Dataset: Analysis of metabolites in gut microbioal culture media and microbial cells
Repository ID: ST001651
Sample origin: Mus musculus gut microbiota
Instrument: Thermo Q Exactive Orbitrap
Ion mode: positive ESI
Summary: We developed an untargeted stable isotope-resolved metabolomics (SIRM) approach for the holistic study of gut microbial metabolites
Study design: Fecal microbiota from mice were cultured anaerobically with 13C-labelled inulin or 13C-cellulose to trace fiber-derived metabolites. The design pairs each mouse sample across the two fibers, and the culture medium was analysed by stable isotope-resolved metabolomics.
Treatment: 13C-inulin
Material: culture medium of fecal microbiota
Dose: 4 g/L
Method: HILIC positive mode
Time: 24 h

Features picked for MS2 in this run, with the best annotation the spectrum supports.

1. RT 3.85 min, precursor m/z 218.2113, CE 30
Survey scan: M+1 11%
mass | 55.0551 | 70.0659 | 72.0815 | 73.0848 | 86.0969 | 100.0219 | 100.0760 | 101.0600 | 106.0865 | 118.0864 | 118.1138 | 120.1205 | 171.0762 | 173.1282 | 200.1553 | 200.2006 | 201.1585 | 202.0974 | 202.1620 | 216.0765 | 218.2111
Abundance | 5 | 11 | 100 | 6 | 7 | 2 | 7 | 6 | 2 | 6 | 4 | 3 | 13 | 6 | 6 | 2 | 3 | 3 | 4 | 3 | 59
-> The ion is C12H28NO2+. Estimated probability 0.97.
Peaks:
55.0551 C4H7+
70.0659 C4H8N+
72.0815 C4H10N+
86.0969 C5H12N+
100.0760 C5H10NO+
101.0600 C5H9O2+
118.0864 C5H12NO2+
218.2111 precursor

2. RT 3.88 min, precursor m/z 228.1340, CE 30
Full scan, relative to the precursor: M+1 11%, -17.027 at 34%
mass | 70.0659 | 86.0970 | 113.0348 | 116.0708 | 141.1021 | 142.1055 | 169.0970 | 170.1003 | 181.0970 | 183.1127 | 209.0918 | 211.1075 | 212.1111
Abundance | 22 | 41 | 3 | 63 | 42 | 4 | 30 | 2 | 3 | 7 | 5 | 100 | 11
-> The ion is C10H18N3O3+. Class: Carboxylic acids and derivatives. Estimated probability 0.95.
Peaks:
70.0659 C4H8N+
86.0970 C5H12N+
116.0708 C5H10NO2+
141.1021 C7H13N2O+ loss of C3H5NO2
169.0970 C8H13N2O2+ loss of C2H5NO
183.1127 C9H15N2O2+ loss of CH3NO
211.1075 C10H15N2O3+ loss of NH3
Possible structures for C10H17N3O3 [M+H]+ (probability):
CC(C)CC1NC(=O)C(CC(N)=O)NC1=O: 16%
Cordycedipeptide A, CCC(C)C1NC(=O)C(CC(N)=O)NC1=O: 8%
none of these: 76%

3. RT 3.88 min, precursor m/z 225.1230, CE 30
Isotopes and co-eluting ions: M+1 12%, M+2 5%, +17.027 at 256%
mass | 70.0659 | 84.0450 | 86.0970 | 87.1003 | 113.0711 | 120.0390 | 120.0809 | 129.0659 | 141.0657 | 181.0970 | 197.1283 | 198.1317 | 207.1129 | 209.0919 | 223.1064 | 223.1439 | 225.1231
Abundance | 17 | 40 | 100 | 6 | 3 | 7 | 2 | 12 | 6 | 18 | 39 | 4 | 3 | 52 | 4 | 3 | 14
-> The ion is C11H17N2O3+. Estimated probability 0.99.
Peaks:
70.0659 C4H8N+
84.0450 C4H6NO+
86.0970 C5H12N+
129.0659 C5H9N2O2+ loss of C6H8O
141.0657 C6H9N2O2+ loss of C5H8O
181.0970 C9H13N2O2+ loss of C2H4O
197.1283 C10H17N2O2+ loss of CO
209.0919 C10H13N2O3+ loss of CH4
225.1231 precursor

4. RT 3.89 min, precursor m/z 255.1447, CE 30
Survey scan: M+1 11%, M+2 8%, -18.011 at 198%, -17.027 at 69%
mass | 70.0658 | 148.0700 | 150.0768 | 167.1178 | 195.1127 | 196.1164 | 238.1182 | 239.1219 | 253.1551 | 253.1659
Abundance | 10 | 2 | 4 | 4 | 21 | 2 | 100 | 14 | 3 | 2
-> Ion C11H19N4O3+, likely [M+H]+ of C11H18N4O3; structure open. Estimated probability 0.76.
Peaks:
70.0658 C4H8N+
195.1127 C10H15N2O2+ loss of CH4N2O
238.1182 C11H16N3O3+ loss of NH3
Possible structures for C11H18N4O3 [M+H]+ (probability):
NC(=O)NCCCC1NC(=O)C2CCCN2C1=O (in silico): 22%
none of these: 78%

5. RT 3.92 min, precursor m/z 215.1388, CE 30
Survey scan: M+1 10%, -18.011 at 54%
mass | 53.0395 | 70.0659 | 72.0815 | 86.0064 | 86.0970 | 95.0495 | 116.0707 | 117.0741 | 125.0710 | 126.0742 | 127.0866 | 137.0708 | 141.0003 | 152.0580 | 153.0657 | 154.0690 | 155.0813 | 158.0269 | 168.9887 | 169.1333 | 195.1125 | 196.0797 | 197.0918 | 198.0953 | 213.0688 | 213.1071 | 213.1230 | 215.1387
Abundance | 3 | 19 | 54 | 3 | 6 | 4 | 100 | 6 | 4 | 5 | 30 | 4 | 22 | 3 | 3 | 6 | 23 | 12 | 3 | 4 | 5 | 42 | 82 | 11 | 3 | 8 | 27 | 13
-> Ion C10H19N2O3+, likely [M+H]+ of C10H18N2O3; structure open. Class: Carboxylic acids and derivatives. Estimated probability 0.98.
Peaks:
70.0659 C4H8N+
72.0815 C4H10N+
86.0970 C5H12N+
95.0495 C6H7O+
116.0707 C5H10NO2+ loss of C5H9NO
125.0710 C6H9N2O+ loss of C4H10O2
127.0866 C6H11N2O+ loss of C4H8O2
137.0708 C7H9N2O+ loss of C3H10O2
155.0813 C7H11N2O2+ loss of C3H8O
215.1387 precursor

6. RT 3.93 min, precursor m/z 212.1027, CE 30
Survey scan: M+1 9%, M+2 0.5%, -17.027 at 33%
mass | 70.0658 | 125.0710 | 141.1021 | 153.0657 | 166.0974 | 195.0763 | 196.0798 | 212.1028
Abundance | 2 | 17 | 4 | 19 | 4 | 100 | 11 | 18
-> Ion C9H14N3O3+, likely [M+H]+ of C9H13N3O3; structure open. Class: Carboxylic acids and derivatives. Estimated probability 0.93.
Peaks:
125.0710 C6H9N2O+ loss of C3H5NO2
141.1021 C7H13N2O+ loss of C2HNO2
153.0657 C7H9N2O2+ loss of C2H5NO
166.0974 C8H12N3O+ loss of CH2O2
195.0763 C9H11N2O3+ loss of NH3
212.1028 precursor
Possible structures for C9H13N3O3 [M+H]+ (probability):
NC(=O)CC1NC(=O)C2CCCN2C1=O (in silico): 21%
none of these: 79%

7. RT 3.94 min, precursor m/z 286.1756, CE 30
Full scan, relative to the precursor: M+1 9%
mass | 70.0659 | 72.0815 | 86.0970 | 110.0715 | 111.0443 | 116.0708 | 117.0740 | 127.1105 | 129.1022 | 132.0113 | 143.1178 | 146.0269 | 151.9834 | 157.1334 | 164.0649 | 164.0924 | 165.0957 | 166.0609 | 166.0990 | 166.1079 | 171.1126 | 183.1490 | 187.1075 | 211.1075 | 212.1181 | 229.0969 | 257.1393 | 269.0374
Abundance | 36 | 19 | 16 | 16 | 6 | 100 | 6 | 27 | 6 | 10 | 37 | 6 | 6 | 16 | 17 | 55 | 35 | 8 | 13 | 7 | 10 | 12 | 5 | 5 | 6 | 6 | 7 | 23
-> Ion C13H24N3O4+, likely [M+H]+ of C13H23N3O4; structure open. Estimated probability 0.99.
Peaks:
70.0659 C4H8N+
72.0815 C4H10N+
86.0970 C5H12N+
110.0715 C5H8N3+
111.0443 C6H7O2+
116.0708 C5H10NO2+
129.1022 C6H13N2O+
143.1178 C7H15N2O+
157.1334 C8H17N2O+
164.0924 C6H14NO4+
166.1079 C6H16NO4+
171.1126 C8H15N2O2+
183.1490 C10H19N2O+
187.1075 C8H15N2O3+ loss of C5H9NO
211.1075 C10H15N2O3+ loss of C3H9NO

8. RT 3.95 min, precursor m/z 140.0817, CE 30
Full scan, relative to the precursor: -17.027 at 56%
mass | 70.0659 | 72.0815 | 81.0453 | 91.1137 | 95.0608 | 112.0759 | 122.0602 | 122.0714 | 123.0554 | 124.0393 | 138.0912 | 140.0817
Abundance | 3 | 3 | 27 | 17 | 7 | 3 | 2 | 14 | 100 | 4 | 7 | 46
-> Ion C6H10N3O+, likely [M+H]+ of C6H9N3O; structure open. Estimated probability 0.94.
Peaks:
81.0453 C4H5N2+ loss of C2H5NO
95.0608 C5H7N2+ loss of CH3NO
122.0714 C6H8N3+ loss of H2O
123.0554 C6H7N2O+ loss of NH3
140.0817 precursor
Possible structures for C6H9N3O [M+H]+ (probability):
histidinal, NC(C=O)Cc1c[nH]cn1: 6%
4-Amino-5-hydroxymethyl-2-methylpyrimidine, Cc1ncc(CO)c(=N)[nH]1: 4%
none of these: 90%
